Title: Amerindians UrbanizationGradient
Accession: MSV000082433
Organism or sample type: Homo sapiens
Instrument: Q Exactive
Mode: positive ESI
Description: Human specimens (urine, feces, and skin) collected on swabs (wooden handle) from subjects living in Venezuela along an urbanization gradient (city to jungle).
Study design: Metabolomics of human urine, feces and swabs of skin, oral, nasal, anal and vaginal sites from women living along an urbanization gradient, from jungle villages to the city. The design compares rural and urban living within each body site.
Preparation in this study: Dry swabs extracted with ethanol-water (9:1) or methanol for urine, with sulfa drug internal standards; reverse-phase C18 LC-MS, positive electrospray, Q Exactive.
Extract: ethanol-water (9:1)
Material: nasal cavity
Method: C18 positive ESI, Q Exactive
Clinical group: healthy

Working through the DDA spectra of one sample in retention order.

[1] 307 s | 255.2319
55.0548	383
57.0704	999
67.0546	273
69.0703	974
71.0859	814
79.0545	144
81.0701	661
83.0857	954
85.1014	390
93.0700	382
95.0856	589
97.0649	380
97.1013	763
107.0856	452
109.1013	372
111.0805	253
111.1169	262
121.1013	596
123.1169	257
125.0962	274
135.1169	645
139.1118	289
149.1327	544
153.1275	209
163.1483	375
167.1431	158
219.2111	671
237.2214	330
Ion formula C16H31O2+; adduct and structure open. Likely class: Fatty Acyls.
Annotated peaks: m/z 55.0548 C4H7+; m/z 57.0704 C4H9+; m/z 67.0546 C5H7+; m/z 69.0703 C5H9+; m/z 71.0859 C5H11+; m/z 79.0545 C6H7+; m/z 81.0701 C6H9+; m/z 83.0857 C6H11+; m/z 85.1014 C6H13+; m/z 93.0700 C7H9+; m/z 95.0856 C7H11+; m/z 97.0649 C6H9O+; m/z 97.1013 C7H13+; m/z 107.0856 C8H11+; m/z 109.1013 C8H13+; m/z 111.0805 C7H11O+; m/z 111.1169 C8H15+; m/z 123.1169 C9H15+; m/z 135.1169 C10H15+; m/z 139.1118 C9H15O+; m/z 153.1275 C10H17O+; m/z 167.1431 C11H19O+; m/z 219.2111 C16H27+; m/z 237.2214 C16H29O+

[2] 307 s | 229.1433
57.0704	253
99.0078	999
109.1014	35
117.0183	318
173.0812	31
Likely formula C12H20O4 ([M+H]+, ion C12H21O4+).
Possible structures for C12H20O4 [M+H]+ (probability): bis(2-methylpropyl) (E)-but-2-enedioate, CC(C)COC(=O)C=CC(=O)OCC(C)C, p=30%; Dibutyl maleate, CCCCOC(=O)C=CC(=O)OCCCC, p=29%; bis(2-methylpropyl) 2-methylidenepropanedioate, C=C(C(=O)OCC(C)C)C(=O)OCC(C)C, p=5%; other, p=36%
Annotated peaks: m/z 57.0704 C4H9+; m/z 99.0078 C4H3O3+; m/z 117.0183 C4H5O4+

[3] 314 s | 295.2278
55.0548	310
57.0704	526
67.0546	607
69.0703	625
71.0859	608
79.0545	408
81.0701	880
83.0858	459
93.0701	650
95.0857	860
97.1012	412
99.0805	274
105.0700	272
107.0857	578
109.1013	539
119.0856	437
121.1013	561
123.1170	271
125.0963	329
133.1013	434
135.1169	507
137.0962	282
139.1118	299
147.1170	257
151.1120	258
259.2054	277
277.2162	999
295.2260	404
Best ion formula, uncertain: C18H31O3+.
Annotated peaks: m/z 55.0548 C4H7+; m/z 57.0704 C4H9+; m/z 67.0546 C5H7+; m/z 69.0703 C5H9+; m/z 71.0859 C5H11+; m/z 79.0545 C6H7+; m/z 81.0701 C6H9+; m/z 83.0858 C6H11+; m/z 93.0701 C7H9+; m/z 95.0857 C7H11+; m/z 97.1012 C7H13+; m/z 99.0805 C6H11O+; m/z 105.0700 C8H9+; m/z 107.0857 C8H11+; m/z 109.1013 C8H13+; m/z 119.0856 C9H11+; m/z 123.1170 C9H15+; m/z 135.1169 C10H15+; m/z 137.0962 C9H13O+; m/z 139.1118 C9H15O+; m/z 147.1170 C11H15+; m/z 151.1120 C10H15O+; m/z 259.2054 C18H27O+; m/z 277.2162 C18H29O2+; m/z 295.2260 precursor

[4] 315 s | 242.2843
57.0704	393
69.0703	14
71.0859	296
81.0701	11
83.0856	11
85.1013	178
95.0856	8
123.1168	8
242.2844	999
Ion formula C16H36N+; adduct and structure open.
Annotated peaks: m/z 57.0704 C4H9+; m/z 71.0859 C5H11+; m/z 85.1013 C6H13+; m/z 242.2844 precursor

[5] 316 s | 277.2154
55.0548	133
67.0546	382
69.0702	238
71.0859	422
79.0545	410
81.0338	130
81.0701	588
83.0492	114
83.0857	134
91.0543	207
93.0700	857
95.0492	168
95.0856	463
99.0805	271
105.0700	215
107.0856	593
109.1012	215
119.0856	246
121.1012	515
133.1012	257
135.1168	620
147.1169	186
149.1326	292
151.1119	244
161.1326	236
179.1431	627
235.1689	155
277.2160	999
Ion formula C18H29O2+; adduct and structure open.
Annotated peaks: m/z 55.0548 C4H7+; m/z 67.0546 C5H7+; m/z 69.0702 C5H9+; m/z 71.0859 C5H11+; m/z 79.0545 C6H7+; m/z 81.0338 C5H5O+; m/z 81.0701 C6H9+; m/z 83.0492 C5H7O+; m/z 83.0857 C6H11+; m/z 91.0543 C7H7+; m/z 93.0700 C7H9+; m/z 95.0492 C6H7O+; m/z 95.0856 C7H11+; m/z 99.0805 C6H11O+; m/z 105.0700 C8H9+; m/z 107.0856 C8H11+; m/z 109.1012 C8H13+; m/z 119.0856 C9H11+; m/z 135.1168 C10H15+; m/z 147.1169 C11H15+; m/z 149.1326 C11H17+; m/z 151.1119 C10H15O+; m/z 161.1326 C12H17+; m/z 179.1431 C12H19O+; m/z 235.1689 C15H23O2+; m/z 277.2160 precursor

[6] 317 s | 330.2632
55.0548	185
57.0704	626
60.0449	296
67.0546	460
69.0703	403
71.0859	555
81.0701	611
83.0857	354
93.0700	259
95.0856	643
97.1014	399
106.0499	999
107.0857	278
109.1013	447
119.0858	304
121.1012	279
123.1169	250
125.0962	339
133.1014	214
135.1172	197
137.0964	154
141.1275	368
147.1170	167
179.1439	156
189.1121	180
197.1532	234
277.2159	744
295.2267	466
Ion formula C18H36NO4+; adduct and structure open.
Annotated peaks: m/z 55.0548 C4H7+; m/z 57.0704 C4H9+; m/z 67.0546 C5H7+; m/z 69.0703 C5H9+; m/z 71.0859 C5H11+; m/z 81.0701 C6H9+; m/z 83.0857 C6H11+; m/z 93.0700 C7H9+; m/z 95.0856 C7H11+; m/z 97.1014 C7H13+; m/z 107.0857 C8H11+; m/z 109.1013 C8H13+; m/z 119.0858 C9H11+; m/z 123.1169 C9H15+; m/z 135.1172 C10H15+; m/z 137.0964 C9H13O+; m/z 141.1275 C9H17O+; m/z 147.1170 C11H15+; m/z 179.1439 C12H19O+; m/z 189.1121 C9H17O4+; m/z 197.1532 C12H21O2+; m/z 277.2159 C18H29O2+; m/z 295.2267 C18H31O3+

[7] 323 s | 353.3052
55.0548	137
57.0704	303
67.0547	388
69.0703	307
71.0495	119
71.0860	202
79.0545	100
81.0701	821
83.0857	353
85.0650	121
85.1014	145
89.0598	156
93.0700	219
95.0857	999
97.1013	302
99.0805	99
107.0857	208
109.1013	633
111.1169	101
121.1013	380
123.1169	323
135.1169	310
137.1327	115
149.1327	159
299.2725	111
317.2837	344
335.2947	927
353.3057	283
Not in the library, but it fragments like FA 18:1 offset by +70.0419 = +C4H6O. Ion C22H41O3+, neutral C22H40O3. Treat the relationship as a lead only.
Annotated peaks: m/z 55.0548 C4H7+; m/z 57.0704 C4H9+; m/z 67.0547 C5H7+; m/z 69.0703 C5H9+; m/z 71.0495 C4H7O+; m/z 71.0860 C5H11+; m/z 79.0545 C6H7+; m/z 81.0701 C6H9+; m/z 83.0857 C6H11+; m/z 85.0650 C5H9O+; m/z 85.1014 C6H13+; m/z 93.0700 C7H9+; m/z 95.0857 C7H11+; m/z 97.1013 C7H13+; m/z 99.0805 C6H11O+; m/z 107.0857 C8H11+; m/z 109.1013 C8H13+; m/z 111.1169 C8H15+; m/z 123.1169 C9H15+; m/z 135.1169 C10H15+; m/z 137.1327 C10H17+; m/z 149.1327 C11H17+; m/z 317.2837 C22H37O+; m/z 335.2947 C22H39O2+; m/z 353.3057 precursor

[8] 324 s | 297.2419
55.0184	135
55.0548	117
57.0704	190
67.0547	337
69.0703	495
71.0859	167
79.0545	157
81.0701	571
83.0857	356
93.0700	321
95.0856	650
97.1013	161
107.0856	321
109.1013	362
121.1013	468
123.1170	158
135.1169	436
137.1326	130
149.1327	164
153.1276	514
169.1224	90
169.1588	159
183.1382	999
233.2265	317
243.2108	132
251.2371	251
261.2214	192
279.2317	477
Ion formula C18H33O3+; adduct and structure open.
Annotated peaks: m/z 55.0184 C3H3O+; m/z 55.0548 C4H7+; m/z 57.0704 C4H9+; m/z 67.0547 C5H7+; m/z 69.0703 C5H9+; m/z 71.0859 C5H11+; m/z 79.0545 C6H7+; m/z 81.0701 C6H9+; m/z 83.0857 C6H11+; m/z 93.0700 C7H9+; m/z 95.0856 C7H11+; m/z 97.1013 C7H13+; m/z 107.0856 C8H11+; m/z 109.1013 C8H13+; m/z 123.1170 C9H15+; m/z 135.1169 C10H15+; m/z 137.1326 C10H17+; m/z 149.1327 C11H17+; m/z 153.1276 C10H17O+; m/z 169.1224 C10H17O2+; m/z 169.1588 C11H21O+; m/z 183.1382 C11H19O2+; m/z 233.2265 C17H29+; m/z 243.2108 C18H27+; m/z 251.2371 C17H31O+; m/z 261.2214 C18H29O+; m/z 279.2317 C18H31O2+

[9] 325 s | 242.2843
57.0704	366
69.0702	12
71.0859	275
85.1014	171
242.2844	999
Ion formula C16H36N+; adduct and structure open. Likely class: Organonitrogen compounds.
Annotated peaks: m/z 57.0704 C4H9+; m/z 71.0859 C5H11+; m/z 85.1014 C6H13+; m/z 242.2844 precursor

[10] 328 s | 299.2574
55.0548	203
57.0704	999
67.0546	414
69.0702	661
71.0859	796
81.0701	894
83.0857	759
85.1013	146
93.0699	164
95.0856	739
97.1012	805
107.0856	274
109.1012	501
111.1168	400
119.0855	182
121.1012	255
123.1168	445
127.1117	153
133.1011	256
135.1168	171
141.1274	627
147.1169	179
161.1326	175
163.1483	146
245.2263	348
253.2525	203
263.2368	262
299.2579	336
Ion formula C18H35O3+; adduct and structure open. Likely class: Fatty Acyls.
Annotated peaks: m/z 55.0548 C4H7+; m/z 57.0704 C4H9+; m/z 67.0546 C5H7+; m/z 69.0702 C5H9+; m/z 71.0859 C5H11+; m/z 81.0701 C6H9+; m/z 83.0857 C6H11+; m/z 85.1013 C6H13+; m/z 93.0699 C7H9+; m/z 95.0856 C7H11+; m/z 97.1012 C7H13+; m/z 107.0856 C8H11+; m/z 109.1012 C8H13+; m/z 111.1168 C8H15+; m/z 119.0855 C9H11+; m/z 123.1168 C9H15+; m/z 127.1117 C8H15O+; m/z 135.1168 C10H15+; m/z 141.1274 C9H17O+; m/z 147.1169 C11H15+; m/z 161.1326 C12H17+; m/z 163.1483 C12H19+; m/z 245.2263 C18H29+; m/z 253.2525 C17H33O+; m/z 263.2368 C18H31O+; m/z 299.2579 precursor

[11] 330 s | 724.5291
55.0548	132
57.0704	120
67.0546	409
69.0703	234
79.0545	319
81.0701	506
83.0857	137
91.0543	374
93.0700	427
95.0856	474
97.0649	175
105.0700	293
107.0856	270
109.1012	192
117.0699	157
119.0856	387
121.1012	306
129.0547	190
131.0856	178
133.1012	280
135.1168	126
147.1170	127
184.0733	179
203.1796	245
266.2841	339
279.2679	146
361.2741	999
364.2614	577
Ion formula C41H75NO7P+; adduct and structure open. Likely class: Glycerophospholipids.
Annotated peaks: m/z 55.0548 C4H7+; m/z 57.0704 C4H9+; m/z 67.0546 C5H7+; m/z 69.0703 C5H9+; m/z 79.0545 C6H7+; m/z 81.0701 C6H9+; m/z 83.0857 C6H11+; m/z 91.0543 C7H7+; m/z 93.0700 C7H9+; m/z 95.0856 C7H11+; m/z 97.0649 C6H9O+; m/z 105.0700 C8H9+; m/z 107.0856 C8H11+; m/z 109.1012 C8H13+; m/z 117.0699 C9H9+; m/z 119.0856 C9H11+; m/z 129.0547 C6H9O3+; m/z 131.0856 C10H11+; m/z 135.1168 C10H15+; m/z 147.1170 C11H15+; m/z 184.0733 C5H15NO4P+; m/z 203.1796 C15H23+; m/z 266.2841 C18H36N+; m/z 279.2679 C19H35O+; m/z 361.2741 C23H37O3+; m/z 364.2614 C18H39NO4P+

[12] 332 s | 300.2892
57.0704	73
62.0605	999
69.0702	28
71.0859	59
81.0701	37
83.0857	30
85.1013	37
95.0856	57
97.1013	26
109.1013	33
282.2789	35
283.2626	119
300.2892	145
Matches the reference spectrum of Palmitoylethanolamide. Formula C18H37NO2, ion [M+H]+, structure CCCCCCCCCCCCCCCC(=O)NCCO. Chain, branch and double-bond positions are not determined. Compound class: Organic acids and derivatives / Carboximidic acids and derivatives.
Annotated peaks: m/z 57.0704 C4H9+; m/z 62.0605 C2H8NO+; m/z 69.0702 C5H9+; m/z 71.0859 C5H11+; m/z 81.0701 C6H9+; m/z 83.0857 C6H11+; m/z 85.1013 C6H13+; m/z 95.0856 C7H11+; m/z 97.1013 C7H13+; m/z 109.1013 C8H13+; m/z 282.2789 C18H36NO+; m/z 283.2626 C18H35O2+; m/z 300.2892 precursor

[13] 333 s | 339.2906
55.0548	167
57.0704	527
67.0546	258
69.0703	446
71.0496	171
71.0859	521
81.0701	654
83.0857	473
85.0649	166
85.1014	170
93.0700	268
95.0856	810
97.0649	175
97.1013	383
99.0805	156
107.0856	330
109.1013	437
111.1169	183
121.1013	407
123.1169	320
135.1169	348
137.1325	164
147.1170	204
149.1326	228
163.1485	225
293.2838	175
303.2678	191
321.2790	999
Ion formula C21H39O3+; adduct and structure open. Likely class: Fatty Acyls.
Annotated peaks: m/z 55.0548 C4H7+; m/z 57.0704 C4H9+; m/z 67.0546 C5H7+; m/z 69.0703 C5H9+; m/z 71.0496 C4H7O+; m/z 71.0859 C5H11+; m/z 81.0701 C6H9+; m/z 83.0857 C6H11+; m/z 85.0649 C5H9O+; m/z 85.1014 C6H13+; m/z 93.0700 C7H9+; m/z 95.0856 C7H11+; m/z 97.0649 C6H9O+; m/z 97.1013 C7H13+; m/z 99.0805 C6H11O+; m/z 107.0856 C8H11+; m/z 109.1013 C8H13+; m/z 111.1169 C8H15+; m/z 123.1169 C9H15+; m/z 135.1169 C10H15+; m/z 137.1325 C10H17+; m/z 147.1170 C11H15+; m/z 149.1326 C11H17+; m/z 163.1485 C12H19+; m/z 293.2838 C20H37O+; m/z 303.2678 C21H35O+; m/z 321.2790 C21H37O2+

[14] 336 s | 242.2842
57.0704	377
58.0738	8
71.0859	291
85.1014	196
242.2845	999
Ion formula C16H36N+; adduct and structure open. Likely class: Organonitrogen compounds.
Annotated peaks: m/z 57.0704 C4H9+; m/z 71.0859 C5H11+; m/z 85.1014 C6H13+; m/z 242.2845 precursor

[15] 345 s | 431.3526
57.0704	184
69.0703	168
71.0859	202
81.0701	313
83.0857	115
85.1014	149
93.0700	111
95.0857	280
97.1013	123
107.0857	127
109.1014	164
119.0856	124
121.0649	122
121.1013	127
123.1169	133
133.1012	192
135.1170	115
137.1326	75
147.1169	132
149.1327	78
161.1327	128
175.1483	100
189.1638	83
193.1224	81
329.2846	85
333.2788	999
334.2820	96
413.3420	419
Best ion formula, uncertain: C28H47O3+.
Annotated peaks: m/z 57.0704 C4H9+; m/z 69.0703 C5H9+; m/z 71.0859 C5H11+; m/z 81.0701 C6H9+; m/z 83.0857 C6H11+; m/z 85.1014 C6H13+; m/z 93.0700 C7H9+; m/z 95.0857 C7H11+; m/z 97.1013 C7H13+; m/z 107.0857 C8H11+; m/z 109.1014 C8H13+; m/z 119.0856 C9H11+; m/z 121.0649 C8H9O+; m/z 123.1169 C9H15+; m/z 135.1170 C10H15+; m/z 137.1326 C10H17+; m/z 147.1169 C11H15+; m/z 149.1327 C11H17+; m/z 161.1327 C12H17+; m/z 175.1483 C13H19+; m/z 189.1638 C14H21+; m/z 193.1224 C12H17O2+; m/z 329.2846 C23H37O+; m/z 333.2788 C22H37O2+; m/z 413.3420 C28H45O2+

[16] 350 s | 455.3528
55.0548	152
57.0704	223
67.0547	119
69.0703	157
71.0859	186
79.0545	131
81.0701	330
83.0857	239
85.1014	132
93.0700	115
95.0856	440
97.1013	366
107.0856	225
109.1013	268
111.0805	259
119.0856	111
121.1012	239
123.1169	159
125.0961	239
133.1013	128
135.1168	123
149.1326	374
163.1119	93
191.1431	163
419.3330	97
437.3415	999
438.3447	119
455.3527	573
Likely formula C30H46O3 ([M+H]+, ion C30H47O3+).
Annotated peaks: m/z 55.0548 C4H7+; m/z 57.0704 C4H9+; m/z 67.0547 C5H7+; m/z 69.0703 C5H9+; m/z 71.0859 C5H11+; m/z 79.0545 C6H7+; m/z 81.0701 C6H9+; m/z 83.0857 C6H11+; m/z 85.1014 C6H13+; m/z 93.0700 C7H9+; m/z 95.0856 C7H11+; m/z 97.1013 C7H13+; m/z 107.0856 C8H11+; m/z 109.1013 C8H13+; m/z 111.0805 C7H11O+; m/z 119.0856 C9H11+; m/z 123.1169 C9H15+; m/z 135.1168 C10H15+; m/z 149.1326 C11H17+; m/z 163.1119 C11H15O+; m/z 191.1431 C13H19O+; m/z 419.3330 C30H43O+; m/z 437.3415 C30H45O2+; m/z 455.3527 precursor

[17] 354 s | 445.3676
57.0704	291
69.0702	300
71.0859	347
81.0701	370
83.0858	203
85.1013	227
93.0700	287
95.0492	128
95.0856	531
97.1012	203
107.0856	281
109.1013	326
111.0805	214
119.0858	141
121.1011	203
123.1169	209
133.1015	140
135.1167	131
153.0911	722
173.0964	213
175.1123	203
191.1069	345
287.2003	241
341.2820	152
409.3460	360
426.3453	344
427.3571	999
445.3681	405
Likely formula C29H48O3 ([M+H]+, ion C29H49O3+). Likely class: Steroids and steroid derivatives.
Possible structures for C29H48O3 [M+H]+ (probability): CCC(CCC(C)C1CCC2C3CC(O)(O)C4=CC(=O)CCC4(C)C3CCC12C)C(C)C (in silico), p=13%; CCC(CCC(C)C1CCC2C3CC(=O)C4(O)CC(=O)CCC4(C)C3CCC12C)C(C)C (in silico), p=3%; other, p=84%
Annotated peaks: m/z 57.0704 C4H9+; m/z 69.0702 C5H9+; m/z 71.0859 C5H11+; m/z 81.0701 C6H9+; m/z 83.0858 C6H11+; m/z 85.1013 C6H13+; m/z 93.0700 C7H9+; m/z 95.0492 C6H7O+; m/z 95.0856 C7H11+; m/z 97.1012 C7H13+; m/z 107.0856 C8H11+; m/z 109.1013 C8H13+; m/z 111.0805 C7H11O+; m/z 119.0858 C9H11+; m/z 123.1169 C9H15+; m/z 135.1167 C10H15+; m/z 153.0911 C9H13O2+; m/z 173.0964 C12H13O+; m/z 175.1123 C12H15O+; m/z 191.1069 C12H15O2+; m/z 287.2003 C19H27O2+; m/z 409.3460 C29H45O+; m/z 427.3571 C29H47O2+; m/z 445.3681 precursor

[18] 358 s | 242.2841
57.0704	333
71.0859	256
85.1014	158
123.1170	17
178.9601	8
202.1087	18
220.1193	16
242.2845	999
Ion formula C16H36N+; adduct and structure open.
Annotated peaks: m/z 57.0704 C4H9+; m/z 71.0859 C5H11+; m/z 85.1014 C6H13+; m/z 242.2845 precursor

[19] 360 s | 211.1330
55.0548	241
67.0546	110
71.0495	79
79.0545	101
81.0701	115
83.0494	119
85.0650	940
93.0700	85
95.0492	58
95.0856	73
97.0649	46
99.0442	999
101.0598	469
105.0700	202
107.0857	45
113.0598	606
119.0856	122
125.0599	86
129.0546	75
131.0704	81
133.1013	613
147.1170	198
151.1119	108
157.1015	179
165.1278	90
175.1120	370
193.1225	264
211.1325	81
Ion formula C12H19O3+; adduct and structure open.
Annotated peaks: m/z 55.0548 C4H7+; m/z 67.0546 C5H7+; m/z 71.0495 C4H7O+; m/z 79.0545 C6H7+; m/z 81.0701 C6H9+; m/z 83.0494 C5H7O+; m/z 85.0650 C5H9O+; m/z 93.0700 C7H9+; m/z 95.0492 C6H7O+; m/z 95.0856 C7H11+; m/z 97.0649 C6H9O+; m/z 99.0442 C5H7O2+; m/z 101.0598 C5H9O2+; m/z 105.0700 C8H9+; m/z 107.0857 C8H11+; m/z 113.0598 C6H9O2+; m/z 119.0856 C9H11+; m/z 125.0599 C7H9O2+; m/z 129.0546 C6H9O3+; m/z 131.0704 C6H11O3+; m/z 147.1170 C11H15+; m/z 151.1119 C10H15O+; m/z 157.1015 C12H13+; m/z 165.1278 C11H17O+; m/z 175.1120 C12H15O+; m/z 193.1225 C12H17O2+; m/z 211.1325 precursor

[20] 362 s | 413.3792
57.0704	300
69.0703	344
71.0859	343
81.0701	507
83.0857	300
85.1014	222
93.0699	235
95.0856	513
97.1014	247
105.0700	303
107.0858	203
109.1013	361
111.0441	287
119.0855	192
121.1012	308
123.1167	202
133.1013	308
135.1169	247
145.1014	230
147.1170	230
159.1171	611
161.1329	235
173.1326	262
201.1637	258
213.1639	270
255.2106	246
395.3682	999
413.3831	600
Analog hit: 7alpha-Hydroxycholesterol | CC(C)CCCC(C)C1CCC2C3C(O)C=C4CC(O)CCC4(C)C3CCC12C | [M+H-H2O]+ | delta +28.0313 | +C2H4. Ion formula C29H49O+.
Annotated peaks: m/z 57.0704 C4H9+; m/z 69.0703 C5H9+; m/z 71.0859 C5H11+; m/z 81.0701 C6H9+; m/z 83.0857 C6H11+; m/z 85.1014 C6H13+; m/z 93.0699 C7H9+; m/z 95.0856 C7H11+; m/z 97.1014 C7H13+; m/z 105.0700 C8H9+; m/z 107.0858 C8H11+; m/z 109.1013 C8H13+; m/z 119.0855 C9H11+; m/z 123.1167 C9H15+; m/z 135.1169 C10H15+; m/z 145.1014 C11H13+; m/z 147.1170 C11H15+; m/z 159.1171 C12H15+; m/z 161.1329 C12H17+; m/z 173.1326 C13H17+; m/z 201.1637 C15H21+; m/z 213.1639 C16H21+; m/z 255.2106 C19H27+; m/z 395.3682 C29H47+; m/z 413.3831 precursor

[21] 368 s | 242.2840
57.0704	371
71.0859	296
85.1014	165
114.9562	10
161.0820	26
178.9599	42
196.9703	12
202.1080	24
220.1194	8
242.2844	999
Ion formula C16H36N+; adduct and structure open. Likely class: Organonitrogen compounds.
Annotated peaks: m/z 57.0704 C4H9+; m/z 71.0859 C5H11+; m/z 85.1014 C6H13+; m/z 242.2844 precursor

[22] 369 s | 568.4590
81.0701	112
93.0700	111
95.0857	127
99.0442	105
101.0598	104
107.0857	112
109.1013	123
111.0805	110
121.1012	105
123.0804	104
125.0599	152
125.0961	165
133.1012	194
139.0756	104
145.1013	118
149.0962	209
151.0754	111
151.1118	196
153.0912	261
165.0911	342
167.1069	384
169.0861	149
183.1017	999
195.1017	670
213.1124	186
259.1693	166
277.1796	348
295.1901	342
Likely formula C33H58O6 ([M+NH4]+, ion C33H62NO6+).
Annotated peaks: m/z 81.0701 C6H9+; m/z 93.0700 C7H9+; m/z 95.0857 C7H11+; m/z 99.0442 C5H7O2+; m/z 101.0598 C5H9O2+; m/z 107.0857 C8H11+; m/z 109.1013 C8H13+; m/z 111.0805 C7H11O+; m/z 125.0599 C7H9O2+; m/z 139.0756 C8H11O2+; m/z 145.1013 C11H13+; m/z 149.0962 C10H13O+; m/z 151.0754 C9H11O2+; m/z 151.1118 C10H15O+; m/z 153.0912 C9H13O2+; m/z 165.0911 C10H13O2+; m/z 167.1069 C10H15O2+; m/z 169.0861 C9H13O3+; m/z 183.1017 C10H15O3+; m/z 195.1017 C11H15O3+; m/z 213.1124 C11H17O4+; m/z 259.1693 C17H23O2+; m/z 277.1796 C17H25O3+; m/z 295.1901 C17H27O4+
